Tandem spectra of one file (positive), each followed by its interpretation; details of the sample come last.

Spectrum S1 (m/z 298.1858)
[253.1280] 100 [C10H21O7+ (loss of C2H7N)] | [103.0390] 71 [C4H7O3+ (loss of C8H21NO4)] | [89.0596] 43 [C4H9O2+] | [133.0859] 37 [C6H13O3+ (loss of C6H15NO4)] | [207.1227] 35 [C9H19O5+ (loss of C3H9NO2)] | [87.0440] 26 [C4H7O2+] | [235.1174] 24 [C10H19O6+ (loss of C2H9NO)] | [131.0703] 21 [C6H11O3+ (loss of C6H17NO4)] | [121.0859] 17 [C5H13O3+ (loss of C7H15NO4)] | [298.1857] 15 [precursor]
Result: Likely formula C12H24O7 ([M+NH4]+, ion C12H28NO7+). Likely class: Carboxylic acids and derivatives. RT = 0.9 min.
Possible structures for C12H24O7 [M+NH4]+ (probability): CCOC(=O)COCCOCCOCCOCCO: 0.48 | none of these: 0.52

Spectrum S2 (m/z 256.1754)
[89.0596] 100 [C4H9O2+ (loss of C6H17NO4)] | [239.1487] 91 [C10H23O6+ (loss of NH3)] | [133.0858] 66 [C6H13O3+ (loss of C4H13NO3)] | [177.1120] 11 [C8H17O4+ (loss of C2H9NO2)] | [151.0963] 7 [C6H15O4+ (loss of C4H11NO2)] | [240.1520] 5 | [115.0753] 5 [C6H11O2+ (loss of C4H15NO4)] | [195.1226] 5 [C8H19O5+ (loss of C2H7NO)] | [107.0703] 4 | [90.0629] 3
Result: [M+NH4]+ of C10H22O6: pentaethylene glycol, OCCOCCOCCOCCOCCO. Likely class: Organooxygen compounds. RT = 0.9 min.
Possible structures for C10H22O6 [M+NH4]+ (probability): pentaethylene glycol, OCCOCCOCCOCCOCCO: 0.91 | none of these: 0.09

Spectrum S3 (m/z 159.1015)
[97.0648] 100 [C6H9O+ (loss of C2H6O2)] | [141.0909] 78 [C8H13O2+ (loss of H2O)] | [113.9636] 60 | [131.9742] 47 | [95.0855] 34 [C7H11+ (loss of CH2O2 + H2O)] | [146.9612] 31 | [128.9507] 27 | [55.9347] 25 | [99.0804] 21 [C6H11O+ (loss of C2H4O2)] | [81.0699] 21 [C6H9+ (loss of C2H6O3)]
Result: Likely formula C8H14O3 ([M+H]+, ion C8H15O3+). RT = 1.0 min

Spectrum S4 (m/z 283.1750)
[89.0596] 100 [C4H9O2+ (loss of C8H18O5)] | [133.0858] 49 [C6H13O3+ (loss of C6H14O4)] | [239.1487] 14 [C10H23O6+ (loss of C2H4O)] | [283.1754] 12 [precursor] | [177.1120] 11 [C8H17O4+ (loss of C4H10O3)] | [103.0389] 6 | [87.0440] 4 [C4H7O2+ (loss of C8H20O5)] | [221.1016] 3 | [107.0702] 3 | [195.1226] 2 [C8H19O5+ (loss of C4H8O2)]
Result: Level 2: Hexaethylene glycol | C12H26O7 | [M+H]+ | OCCOCCOCCOCCOCCOCCO No standard was run, so an isomer is possible. Belongs to Organooxygen compounds. RT = 1.1 min

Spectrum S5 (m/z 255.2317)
[89.0596] 100 | [239.1487] 86 | [57.0701] 55 [C4H9+ (loss of C12H22O2)] | [133.0858] 52 | [83.0855] 50 [C6H11+ (loss of C10H20O2)] | [69.0699] 44 [C5H9+ (loss of C11H22O2)] | [95.0855] 44 [C7H11+ (loss of C9H20O2)] | [81.0699] 40 [C6H9+ (loss of C10H22O2)] | [219.2112] 39 [C16H27+ (loss of 2 H2O)] | [71.0856] 39 [C5H11+ (loss of C11H20O2)]
Result: Ion formula C16H31O2+; adduct and structure open. RT = 1.1 min

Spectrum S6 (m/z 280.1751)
[87.0440] 100 [C4H7O2+ (loss of C8H19NO4)] | [280.1747] 96 [precursor] | [86.0600] 93 [C4H8NO+ (loss of C8H18O5)] | [149.0233] 48 | [89.0597] 29 [C4H9O2+ (loss of C8H17NO4)] | [263.0906] 15 | [175.0958] 13 [C8H15O4+ (loss of C4H11NO2)] | [103.0389] 11 [C4H7O3+ (loss of C8H19NO3)] | [131.0703] 9 [C6H11O3+ (loss of C6H15NO3)] | [57.0702] 9 [C4H9+]
Result: Ion formula C12H26NO6+; adduct and structure open. Another ion of the same compound would help confirm this. RT = 1.1 min

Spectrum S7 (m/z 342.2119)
[297.1541] 100 [C12H25O8+ (loss of C2H7N)] | [103.0389] 67 [C4H7O3+] | [89.0596] 39 [C4H9O2+] | [271.0026] 37 | [163.0753] 34 [C10H11O2+ (loss of C4H21NO6)] | [133.0859] 28 [C6H13O3+] | [342.2117] 20 [precursor] | [105.0335] 18 [C7H5O+] | [214.9401] 18 | [177.1121] 15 [C8H17O4+ (loss of C6H15NO4)]
Result: Likely formula C14H28O8 ([M+NH4]+, ion C14H32NO8+). RT = 1.2 min

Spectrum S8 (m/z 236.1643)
[236.1642] 100 [precursor] | [91.0541] 54 [C7H7+ (loss of C7H15NO2)] | [144.1017] 17 [C7H14NO2+ (loss of C7H8)] | [87.0440] 11 [C4H7O2+ (loss of C10H15N)] | [212.9642] 9 | [190.9527] 7 | [101.0596] 7 [C5H9O2+ (loss of C9H13N)] | [172.9419] 6 | [195.9577] 5 | [213.9680] 5
Result: Ion formula C14H22NO2+; adduct and structure open. RT = 1.2 min

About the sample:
Source given for the study: built environment
Mass spectrometer: Q Exactive
Method: C18 positive ESI Q Exactive Plus
Material: linoleum surface swab
Setting: research building
Surface location: floor_Office
Extract: 50% ethanol
Data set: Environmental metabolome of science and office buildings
